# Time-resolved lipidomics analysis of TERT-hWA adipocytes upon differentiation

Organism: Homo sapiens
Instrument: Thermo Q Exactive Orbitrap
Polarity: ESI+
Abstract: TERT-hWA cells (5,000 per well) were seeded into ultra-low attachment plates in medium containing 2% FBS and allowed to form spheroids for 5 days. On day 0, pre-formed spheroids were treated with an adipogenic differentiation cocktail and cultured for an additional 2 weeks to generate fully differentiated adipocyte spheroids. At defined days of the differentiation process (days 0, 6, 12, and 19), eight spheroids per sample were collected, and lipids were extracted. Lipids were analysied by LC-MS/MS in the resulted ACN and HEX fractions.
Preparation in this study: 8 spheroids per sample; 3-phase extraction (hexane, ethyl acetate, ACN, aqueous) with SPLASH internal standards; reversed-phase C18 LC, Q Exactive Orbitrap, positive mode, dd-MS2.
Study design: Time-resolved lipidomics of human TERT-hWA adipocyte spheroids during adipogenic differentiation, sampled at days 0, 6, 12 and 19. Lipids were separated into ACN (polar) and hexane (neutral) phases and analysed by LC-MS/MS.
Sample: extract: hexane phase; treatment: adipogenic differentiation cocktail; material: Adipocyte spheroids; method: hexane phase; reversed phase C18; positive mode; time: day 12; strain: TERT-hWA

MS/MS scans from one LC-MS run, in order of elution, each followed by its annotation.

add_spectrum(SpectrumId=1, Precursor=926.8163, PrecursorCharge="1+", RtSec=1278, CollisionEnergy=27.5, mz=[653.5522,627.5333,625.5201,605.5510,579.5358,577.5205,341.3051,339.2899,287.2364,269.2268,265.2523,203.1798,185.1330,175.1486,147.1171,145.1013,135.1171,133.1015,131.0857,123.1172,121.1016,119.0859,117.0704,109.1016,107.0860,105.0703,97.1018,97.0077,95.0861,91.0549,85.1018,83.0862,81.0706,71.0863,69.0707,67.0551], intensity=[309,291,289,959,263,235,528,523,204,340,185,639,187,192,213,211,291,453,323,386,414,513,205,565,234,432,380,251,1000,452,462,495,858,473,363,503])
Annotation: C59H108NO6+; most likely C59H104O6 as [M+NH4]+. No structure assigned.
Peaks: 67.0551 = C5H7+; 69.0707 = C5H9+; 71.0863 = C5H11+; 81.0706 = C6H9+; 83.0862 = C6H11+; 85.1018 = C6H13+; 91.0549 = C7H7+; 95.0861 = C7H11+; 97.1018 = C7H13+; 105.0703 = C8H9+; 107.0860 = C8H11+; 109.1016 = C8H13+; 117.0704 = C9H9+; 119.0859 = C9H11+; 121.1016 = C9H13+; 123.1172 = C9H15+; 131.0857 = C10H11+; 133.1015 = C10H13+; 135.1171 = C10H15+; 145.1013 = C11H13+; 147.1171 = C11H15+; 175.1486 = C13H19+; 185.1330 = C14H17+; 203.1798 = C15H23+; 269.2268 = C20H29+; 339.2899 = C21H39O3+; 341.3051 = C21H41O3+; 577.5205 = C37H69O4+; 579.5358 = C37H71O4+; 605.5510 = C39H73O4+; 625.5201 = C41H69O4+; 653.5522 = C43H73O4+

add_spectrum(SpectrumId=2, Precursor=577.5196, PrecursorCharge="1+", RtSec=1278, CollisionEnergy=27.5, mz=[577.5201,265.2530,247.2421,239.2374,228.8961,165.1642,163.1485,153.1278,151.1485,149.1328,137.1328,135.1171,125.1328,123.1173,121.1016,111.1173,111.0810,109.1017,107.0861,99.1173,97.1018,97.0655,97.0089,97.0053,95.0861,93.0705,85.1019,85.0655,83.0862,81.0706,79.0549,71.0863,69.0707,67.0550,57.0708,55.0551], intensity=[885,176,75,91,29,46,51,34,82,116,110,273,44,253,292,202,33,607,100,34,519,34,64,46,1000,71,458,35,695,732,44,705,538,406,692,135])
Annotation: The ion is C37H69O4+.
Peaks: 55.0551 = C4H7+; 57.0708 = C4H9+; 67.0550 = C5H7+; 69.0707 = C5H9+; 71.0863 = C5H11+; 79.0549 = C6H7+; 81.0706 = C6H9+; 83.0862 = C6H11+; 85.1019 = C6H13+; 93.0705 = C7H9+; 95.0861 = C7H11+; 97.1018 = C7H13+; 107.0861 = C8H11+; 109.1017 = C8H13+; 111.1173 = C8H15+; 121.1016 = C9H13+; 123.1173 = C9H15+; 125.1328 = C9H17+; 135.1171 = C10H15+; 137.1328 = C10H17+; 149.1328 = C11H17+; 151.1485 = C11H19+; 163.1485 = C12H19+; 165.1642 = C12H21+; 239.2374 = C16H31O+; 265.2530 = C18H33O+; 577.5201 = C37H69O4+ (precursor)

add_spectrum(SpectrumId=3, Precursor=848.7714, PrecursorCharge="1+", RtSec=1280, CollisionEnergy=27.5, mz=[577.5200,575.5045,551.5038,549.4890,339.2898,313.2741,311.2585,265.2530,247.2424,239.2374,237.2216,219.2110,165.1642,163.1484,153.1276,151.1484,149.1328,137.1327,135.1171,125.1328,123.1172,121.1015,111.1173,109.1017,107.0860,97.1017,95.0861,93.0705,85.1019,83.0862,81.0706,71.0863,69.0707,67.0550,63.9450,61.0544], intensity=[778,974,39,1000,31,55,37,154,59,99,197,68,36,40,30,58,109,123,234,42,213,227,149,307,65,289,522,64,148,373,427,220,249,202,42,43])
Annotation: Lipid: TG 50:2 (C53H98O6, [M+NH4]+).
Peaks: 67.0550 = C5H7+; 69.0707 = C5H9+; 71.0863 = C5H11+; 81.0706 = C6H9+; 83.0862 = C6H11+; 85.1019 = C6H13+; 93.0705 = C7H9+; 95.0861 = C7H11+; 97.1017 = C7H13+; 107.0860 = C8H11+; 109.1017 = C8H13+; 111.1173 = C8H15+; 121.1015 = C9H13+; 123.1172 = C9H15+; 125.1328 = C9H17+; 135.1171 = C10H15+; 137.1327 = C10H17+; 149.1328 = C11H17+; 151.1484 = C11H19+; 219.2110 = C16H27+; 237.2216 = C16H29O+; 239.2374 = C16H31O+; 247.2424 = C18H31+; 265.2530 = C18H33O+; 313.2741 = C19H37O3+; 549.4890 = C35H65O4+; 575.5045 = C37H67O4+; 577.5200 = C37H69O4+

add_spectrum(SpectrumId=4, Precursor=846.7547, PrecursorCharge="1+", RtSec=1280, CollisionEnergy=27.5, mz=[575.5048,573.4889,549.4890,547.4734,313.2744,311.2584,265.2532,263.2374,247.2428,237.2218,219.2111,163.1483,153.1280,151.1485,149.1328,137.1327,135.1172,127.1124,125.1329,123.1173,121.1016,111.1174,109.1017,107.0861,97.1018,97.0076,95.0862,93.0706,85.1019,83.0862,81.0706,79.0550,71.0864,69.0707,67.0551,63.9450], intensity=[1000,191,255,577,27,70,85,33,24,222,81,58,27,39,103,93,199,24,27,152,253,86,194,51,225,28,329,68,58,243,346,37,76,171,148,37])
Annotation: triacylglycerol; TG 50:3; C53H96O6; [M+NH4]+.
Peaks: 67.0551 = C5H7+; 69.0707 = C5H9+; 71.0864 = C5H11+; 81.0706 = C6H9+; 83.0862 = C6H11+; 85.1019 = C6H13+; 93.0706 = C7H9+; 95.0862 = C7H11+; 97.1018 = C7H13+; 107.0861 = C8H11+; 109.1017 = C8H13+; 111.1174 = C8H15+; 121.1016 = C9H13+; 123.1173 = C9H15+; 135.1172 = C10H15+; 137.1327 = C10H17+; 149.1328 = C11H17+; 163.1483 = C12H19+; 219.2111 = C16H27+; 237.2218 = C16H29O+; 265.2532 = C18H33O+; 311.2584 = C19H35O3+; 547.4734 = C35H63O4+; 549.4890 = C35H65O4+; 573.4889 = C37H65O4+; 575.5048 = C37H67O4+

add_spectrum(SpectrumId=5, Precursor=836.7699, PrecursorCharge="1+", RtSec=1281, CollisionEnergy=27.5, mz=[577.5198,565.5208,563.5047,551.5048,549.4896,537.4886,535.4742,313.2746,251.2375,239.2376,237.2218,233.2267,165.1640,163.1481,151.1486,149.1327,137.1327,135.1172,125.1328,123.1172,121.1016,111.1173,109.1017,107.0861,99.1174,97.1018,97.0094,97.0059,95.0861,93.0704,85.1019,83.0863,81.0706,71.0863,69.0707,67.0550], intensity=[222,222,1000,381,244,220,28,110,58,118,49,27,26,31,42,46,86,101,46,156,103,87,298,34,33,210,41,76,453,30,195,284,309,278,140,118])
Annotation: Lipid: TG 49:1 (C52H98O6, [M+NH4]+).
Peaks: 67.0550 = C5H7+; 69.0707 = C5H9+; 71.0863 = C5H11+; 81.0706 = C6H9+; 83.0863 = C6H11+; 85.1019 = C6H13+; 95.0861 = C7H11+; 97.1018 = C7H13+; 109.1017 = C8H13+; 111.1173 = C8H15+; 121.1016 = C9H13+; 123.1172 = C9H15+; 125.1328 = C9H17+; 135.1172 = C10H15+; 137.1327 = C10H17+; 149.1327 = C11H17+; 151.1486 = C11H19+; 237.2218 = C16H29O+; 239.2376 = C16H31O+; 251.2375 = C17H31O+; 313.2746 = C19H37O3+; 537.4886 = C34H65O4+; 549.4896 = C35H65O4+; 551.5048 = C35H67O4+; 563.5047 = C36H67O4+; 565.5208 = C36H69O4+; 577.5198 = C37H69O4+

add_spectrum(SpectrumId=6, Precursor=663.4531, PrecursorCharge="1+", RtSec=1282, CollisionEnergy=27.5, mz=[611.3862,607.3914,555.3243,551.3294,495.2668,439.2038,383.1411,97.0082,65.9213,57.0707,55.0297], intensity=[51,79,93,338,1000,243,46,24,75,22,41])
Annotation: C42H63O4P, seen as [M+H]+. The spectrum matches Tris(2,4-di-tert-butylphenyl)phosphate, CC(C)(C)c1ccc(OP(=O)(Oc2ccc(C(C)(C)C)cc2C(C)(C)C)Oc2ccc(C(C)(C)C)cc2C(C)(C)C)c(C(C)(C)C)c1 (MSI level 2).
Peaks: 383.1411 = C22H24O4P+; 439.2038 = C26H32O4P+; 495.2668 = C30H40O4P+; 551.3294 = C34H48O4P+; 607.3914 = C38H56O4P+ (C4H8 lost)

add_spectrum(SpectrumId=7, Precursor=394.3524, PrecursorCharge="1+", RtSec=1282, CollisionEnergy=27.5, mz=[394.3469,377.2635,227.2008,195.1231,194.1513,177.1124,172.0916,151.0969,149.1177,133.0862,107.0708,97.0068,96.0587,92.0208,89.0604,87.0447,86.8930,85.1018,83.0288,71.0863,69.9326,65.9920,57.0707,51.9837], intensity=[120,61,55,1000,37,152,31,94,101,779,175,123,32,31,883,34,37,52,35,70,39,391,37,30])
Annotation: C21H48NO5+; most likely C21H44O5 as [M+NH4]+. No structure assigned.
Chance of each structure for C21H44O5 [M+NH4]+: 2-[2-[2-(2-tridecoxyethoxy)ethoxy]ethoxy]ethanol, CCCCCCCCCCCCCOCCOCCOCCOCCO, p=0.13; 2-[2-[2-(2-tridecan-7-yloxyethoxy)ethoxy]ethoxy]ethanol, CCCCCCC(CCCCCC)OCCOCCOCCOCCO, p=0.06; CCCCCCCCCCCC(C)OCCOCCOCCOCCO (in silico), p=0.04; not listed, p=0.77
Peaks: 71.0863 = C5H11+; 85.1018 = C6H13+; 107.0708 = C4H11O3+; 149.1177 = C7H17O3+; 151.0969 = C6H15O4+; 195.1231 = C8H19O5+

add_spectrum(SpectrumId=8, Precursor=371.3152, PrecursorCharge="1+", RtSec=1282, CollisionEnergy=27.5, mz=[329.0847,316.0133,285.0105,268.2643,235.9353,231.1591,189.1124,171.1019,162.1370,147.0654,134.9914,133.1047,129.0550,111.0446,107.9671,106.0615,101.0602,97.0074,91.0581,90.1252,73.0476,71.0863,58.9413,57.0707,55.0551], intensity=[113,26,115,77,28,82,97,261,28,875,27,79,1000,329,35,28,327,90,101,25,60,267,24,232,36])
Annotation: [M+H]+ of C22H42O4. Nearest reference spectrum Di(2-ethylhexyl) adipate, CCCCC(CC)COC(=O)CCCCC(=O)OCC(CC)CCCC; the fit is partial, so an isomer is as likely.
Peaks: 55.0551 = C4H7+; 57.0707 = C4H9+; 71.0863 = C5H11+; 101.0602 = C5H9O2+; 111.0446 = C6H7O2+; 129.0550 = C6H9O3+; 147.0654 = C6H11O4+

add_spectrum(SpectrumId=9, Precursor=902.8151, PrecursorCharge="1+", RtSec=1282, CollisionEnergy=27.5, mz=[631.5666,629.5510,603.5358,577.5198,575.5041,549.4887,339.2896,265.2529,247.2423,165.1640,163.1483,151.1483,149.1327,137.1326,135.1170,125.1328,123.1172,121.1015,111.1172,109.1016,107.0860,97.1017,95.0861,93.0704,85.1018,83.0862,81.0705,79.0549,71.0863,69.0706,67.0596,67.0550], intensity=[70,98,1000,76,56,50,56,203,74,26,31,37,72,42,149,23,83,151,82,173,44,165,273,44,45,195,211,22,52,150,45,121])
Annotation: [M+NH4]+ of TG 54:3, C57H104O6 (rule-based lipid annotation).
Peaks: 67.0550 = C5H7+; 69.0706 = C5H9+; 71.0863 = C5H11+; 81.0705 = C6H9+; 83.0862 = C6H11+; 85.1018 = C6H13+; 93.0704 = C7H9+; 95.0861 = C7H11+; 97.1017 = C7H13+; 107.0860 = C8H11+; 109.1016 = C8H13+; 111.1172 = C8H15+; 121.1015 = C9H13+; 123.1172 = C9H15+; 135.1170 = C10H15+; 137.1326 = C10H17+; 149.1327 = C11H17+; 247.2423 = C18H31+; 265.2529 = C18H33O+; 339.2896 = C21H39O3+; 549.4887 = C35H65O4+; 575.5041 = C37H67O4+; 577.5198 = C37H69O4+; 603.5358 = C39H71O4+; 629.5510 = C41H73O4+; 631.5666 = C41H75O4+

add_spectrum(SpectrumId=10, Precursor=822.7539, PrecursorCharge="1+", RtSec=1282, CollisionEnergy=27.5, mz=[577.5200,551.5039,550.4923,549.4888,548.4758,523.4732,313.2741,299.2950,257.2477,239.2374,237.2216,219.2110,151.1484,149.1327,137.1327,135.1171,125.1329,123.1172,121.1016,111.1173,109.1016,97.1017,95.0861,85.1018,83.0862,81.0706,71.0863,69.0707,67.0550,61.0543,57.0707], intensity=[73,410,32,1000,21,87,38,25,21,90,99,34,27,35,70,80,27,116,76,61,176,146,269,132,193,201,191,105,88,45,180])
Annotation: Level 3: TG 48:1 | C51H96O6 | [M+NH4]+.
Peaks: 57.0707 = C4H9+; 67.0550 = C5H7+; 69.0707 = C5H9+; 71.0863 = C5H11+; 81.0706 = C6H9+; 83.0862 = C6H11+; 85.1018 = C6H13+; 95.0861 = C7H11+; 97.1017 = C7H13+; 109.1016 = C8H13+; 111.1173 = C8H15+; 121.1016 = C9H13+; 123.1172 = C9H15+; 135.1171 = C10H15+; 137.1327 = C10H17+; 237.2216 = C16H29O+; 239.2374 = C16H31O+; 523.4732 = C33H63O4+; 549.4888 = C35H65O4+; 551.5039 = C35H67O4+; 577.5200 = C37H69O4+

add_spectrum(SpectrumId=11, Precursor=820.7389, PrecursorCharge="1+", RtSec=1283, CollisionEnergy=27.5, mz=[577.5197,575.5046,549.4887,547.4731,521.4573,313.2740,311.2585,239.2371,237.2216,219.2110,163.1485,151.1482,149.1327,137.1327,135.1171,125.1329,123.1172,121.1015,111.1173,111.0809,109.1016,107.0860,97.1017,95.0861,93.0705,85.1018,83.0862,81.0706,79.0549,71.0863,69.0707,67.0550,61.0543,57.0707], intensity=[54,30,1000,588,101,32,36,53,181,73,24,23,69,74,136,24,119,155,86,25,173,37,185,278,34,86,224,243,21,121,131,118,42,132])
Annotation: [M+NH4]+ of TG 48:2, C51H94O6 (rule-based lipid annotation).
Peaks: 57.0707 = C4H9+; 67.0550 = C5H7+; 69.0707 = C5H9+; 71.0863 = C5H11+; 81.0706 = C6H9+; 83.0862 = C6H11+; 85.1018 = C6H13+; 95.0861 = C7H11+; 97.1017 = C7H13+; 109.1016 = C8H13+; 111.1173 = C8H15+; 121.1015 = C9H13+; 123.1172 = C9H15+; 135.1171 = C10H15+; 137.1327 = C10H17+; 149.1327 = C11H17+; 219.2110 = C16H27+; 237.2216 = C16H29O+; 239.2371 = C16H31O+; 521.4573 = C33H61O4+; 547.4731 = C35H63O4+; 549.4887 = C35H65O4+; 577.5197 = C37H69O4+

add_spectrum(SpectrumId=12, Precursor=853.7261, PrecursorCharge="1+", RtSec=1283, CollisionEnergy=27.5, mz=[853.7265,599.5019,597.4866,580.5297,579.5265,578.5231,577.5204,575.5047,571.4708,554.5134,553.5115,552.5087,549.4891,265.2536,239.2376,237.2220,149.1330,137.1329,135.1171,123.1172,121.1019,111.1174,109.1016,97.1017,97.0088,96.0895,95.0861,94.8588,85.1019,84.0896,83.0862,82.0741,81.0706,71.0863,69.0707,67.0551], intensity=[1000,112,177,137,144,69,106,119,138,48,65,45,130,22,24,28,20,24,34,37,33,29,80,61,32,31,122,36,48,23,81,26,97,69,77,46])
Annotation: C53H98NaO6+; most likely C53H98O6 as [M+Na]+. No structure assigned.
Peaks: 67.0551 = C5H7+; 69.0707 = C5H9+; 71.0863 = C5H11+; 81.0706 = C6H9+; 83.0862 = C6H11+; 85.1019 = C6H13+; 95.0861 = C7H11+; 97.1017 = C7H13+; 109.1016 = C8H13+; 111.1174 = C8H15+; 121.1019 = C9H13+; 123.1172 = C9H15+; 135.1171 = C10H15+; 137.1329 = C10H17+; 149.1330 = C11H17+; 237.2220 = C16H29O+; 239.2376 = C16H31O+; 265.2536 = C18H33O+; 571.4708 = C35H64NaO4+; 597.4866 = C37H66NaO4+; 599.5019 = C37H68NaO4+; 853.7265 = C53H98NaO6+ (precursor)

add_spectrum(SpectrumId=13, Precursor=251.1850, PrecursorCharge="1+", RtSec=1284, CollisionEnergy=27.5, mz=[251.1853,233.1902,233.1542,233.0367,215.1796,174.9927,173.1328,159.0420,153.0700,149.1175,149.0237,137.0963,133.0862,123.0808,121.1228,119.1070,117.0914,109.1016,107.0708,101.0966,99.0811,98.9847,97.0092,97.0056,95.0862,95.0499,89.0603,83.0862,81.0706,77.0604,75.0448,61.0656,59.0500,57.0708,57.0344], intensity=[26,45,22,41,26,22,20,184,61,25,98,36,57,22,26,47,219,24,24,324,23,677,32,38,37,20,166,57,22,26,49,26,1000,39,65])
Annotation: C12H27O5+; most likely C12H26O5 as [M+H]+. No structure assigned. Likely class: Organooxygen compounds.
Chance of each structure for C12H26O5 [M+H]+: Tetrapropylene glycol, CC(O)COC(C)COC(C)COC(C)CO, p=0.31; 1-[2-[2-(2-hydroxypropoxy)propoxy]propoxy]propan-2-ol, CC(O)COCC(C)OCC(C)OCC(C)O, p=0.06; 3-[3-[3-(3-hydroxypropoxy)propoxy]propoxy]propan-1-ol, OCCCOCCCOCCCOCCCO, p=0.05; CC(O)COC(C)COCC(C)OCC(C)O, p=0.03; not listed, p=0.55
Peaks: 57.0344 = C3H5O+; 59.0500 = C3H7O+; 75.0448 = C3H7O2+; 83.0862 = C6H11+; 89.0603 = C4H9O2+; 101.0966 = C6H13O+; 117.0914 = C6H13O2+; 119.1070 = C6H15O2+; 133.0862 = C6H13O3+; 251.1853 = C12H27O5+ (precursor)

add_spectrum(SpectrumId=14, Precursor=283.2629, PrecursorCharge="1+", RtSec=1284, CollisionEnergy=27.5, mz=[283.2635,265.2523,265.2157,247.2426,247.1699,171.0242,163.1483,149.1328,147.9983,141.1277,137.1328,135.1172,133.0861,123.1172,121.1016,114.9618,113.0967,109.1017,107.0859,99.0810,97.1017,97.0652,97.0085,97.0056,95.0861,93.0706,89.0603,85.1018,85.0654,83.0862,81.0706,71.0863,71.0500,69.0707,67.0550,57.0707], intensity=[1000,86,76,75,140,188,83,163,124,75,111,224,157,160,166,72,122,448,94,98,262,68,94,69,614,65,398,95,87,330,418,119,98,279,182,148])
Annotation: C18H35O2+; most likely C18H34O2 as [M+H]+. No structure assigned.
Peaks: 57.0707 = C4H9+; 67.0550 = C5H7+; 69.0707 = C5H9+; 71.0500 = C4H7O+; 71.0863 = C5H11+; 81.0706 = C6H9+; 83.0862 = C6H11+; 85.0654 = C5H9O+; 85.1018 = C6H13+; 93.0706 = C7H9+; 95.0861 = C7H11+; 97.0652 = C6H9O+; 97.1017 = C7H13+; 99.0810 = C6H11O+; 107.0859 = C8H11+; 109.1017 = C8H13+; 113.0967 = C7H13O+; 121.1016 = C9H13+; 123.1172 = C9H15+; 135.1172 = C10H15+; 137.1328 = C10H17+; 141.1277 = C9H17O+; 149.1328 = C11H17+; 247.2426 = C18H31+ (2 H2O lost); 283.2635 = C18H35O2+ (precursor)

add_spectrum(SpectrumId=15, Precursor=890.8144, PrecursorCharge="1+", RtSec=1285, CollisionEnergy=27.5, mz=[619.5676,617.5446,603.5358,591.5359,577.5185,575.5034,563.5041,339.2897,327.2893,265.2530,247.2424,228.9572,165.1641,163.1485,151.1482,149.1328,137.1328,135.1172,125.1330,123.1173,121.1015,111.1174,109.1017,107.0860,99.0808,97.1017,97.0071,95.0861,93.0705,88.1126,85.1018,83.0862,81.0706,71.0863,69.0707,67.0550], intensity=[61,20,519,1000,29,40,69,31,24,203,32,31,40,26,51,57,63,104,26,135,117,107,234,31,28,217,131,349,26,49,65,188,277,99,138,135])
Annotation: triacylglycerol; TG 53:2; C56H104O6; [M+NH4]+.
Peaks: 67.0550 = C5H7+; 69.0707 = C5H9+; 71.0863 = C5H11+; 81.0706 = C6H9+; 83.0862 = C6H11+; 85.1018 = C6H13+; 88.1126 = C5H14N+; 95.0861 = C7H11+; 97.1017 = C7H13+; 109.1017 = C8H13+; 111.1174 = C8H15+; 121.1015 = C9H13+; 123.1173 = C9H15+; 135.1172 = C10H15+; 137.1328 = C10H17+; 149.1328 = C11H17+; 151.1482 = C11H19+; 265.2530 = C18H33O+; 563.5041 = C36H67O4+; 591.5359 = C38H71O4+; 603.5358 = C39H71O4+; 619.5676 = C40H75O4+

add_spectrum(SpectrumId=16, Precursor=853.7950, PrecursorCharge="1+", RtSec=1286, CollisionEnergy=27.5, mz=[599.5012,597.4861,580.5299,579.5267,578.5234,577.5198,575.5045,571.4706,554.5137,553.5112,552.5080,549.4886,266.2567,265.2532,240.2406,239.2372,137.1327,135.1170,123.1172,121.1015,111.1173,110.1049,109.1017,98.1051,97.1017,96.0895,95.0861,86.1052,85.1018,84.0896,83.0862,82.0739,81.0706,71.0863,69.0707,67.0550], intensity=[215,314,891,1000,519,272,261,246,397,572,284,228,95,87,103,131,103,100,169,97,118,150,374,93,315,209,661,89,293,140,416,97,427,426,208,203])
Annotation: The ion is C52H105N2O6+. This ion alone may not settle the call.
Peaks: 67.0550 = C5H7+; 69.0707 = C5H9+; 71.0863 = C5H11+; 81.0706 = C6H9+; 83.0862 = C6H11+; 85.1018 = C6H13+; 95.0861 = C7H11+; 97.1017 = C7H13+; 109.1017 = C8H13+; 111.1173 = C8H15+; 121.1015 = C9H13+; 123.1172 = C9H15+; 135.1170 = C10H15+; 137.1327 = C10H17+; 239.2372 = C16H31O+; 265.2532 = C18H33O+; 571.4706 = C32H63N2O6+; 575.5045 = C32H67N2O6+; 577.5198 = C32H69N2O6+; 599.5012 = C34H67N2O6+

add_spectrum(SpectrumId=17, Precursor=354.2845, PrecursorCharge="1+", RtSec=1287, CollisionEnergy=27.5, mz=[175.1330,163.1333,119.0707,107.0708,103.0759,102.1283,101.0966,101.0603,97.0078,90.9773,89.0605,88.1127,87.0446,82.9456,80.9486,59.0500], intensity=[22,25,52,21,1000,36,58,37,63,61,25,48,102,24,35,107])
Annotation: C17H40NO6+; most likely C17H36O6 as [M+NH4]+. No structure assigned. Likely class: Organooxygen compounds.
Chance of each structure for C17H36O6 [M+NH4]+: CCCCOCCOCCOCOCCOCCOCCCC, p=0.24; not listed, p=0.76
Peaks: 59.0500 = C3H7O+; 87.0446 = C4H7O2+; 101.0966 = C6H13O+; 103.0759 = C5H11O2+; 119.0707 = C5H11O3+

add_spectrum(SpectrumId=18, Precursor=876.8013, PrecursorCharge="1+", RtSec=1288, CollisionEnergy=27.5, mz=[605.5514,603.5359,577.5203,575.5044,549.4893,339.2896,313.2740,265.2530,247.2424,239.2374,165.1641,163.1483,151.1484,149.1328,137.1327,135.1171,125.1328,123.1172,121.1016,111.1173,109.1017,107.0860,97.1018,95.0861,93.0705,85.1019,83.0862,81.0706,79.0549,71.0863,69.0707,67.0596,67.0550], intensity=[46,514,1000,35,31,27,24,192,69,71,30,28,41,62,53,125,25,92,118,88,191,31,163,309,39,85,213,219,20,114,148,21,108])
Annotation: Lipid: TG 52:2 (C55H102O6, [M+NH4]+).
Peaks: 67.0550 = C5H7+; 69.0707 = C5H9+; 71.0863 = C5H11+; 81.0706 = C6H9+; 83.0862 = C6H11+; 85.1019 = C6H13+; 95.0861 = C7H11+; 97.1018 = C7H13+; 109.1017 = C8H13+; 111.1173 = C8H15+; 121.1016 = C9H13+; 123.1172 = C9H15+; 135.1171 = C10H15+; 137.1327 = C10H17+; 149.1328 = C11H17+; 151.1484 = C11H19+; 239.2374 = C16H31O+; 247.2424 = C18H31+; 265.2530 = C18H33O+; 577.5203 = C37H69O4+; 603.5359 = C39H71O4+; 605.5514 = C39H73O4+
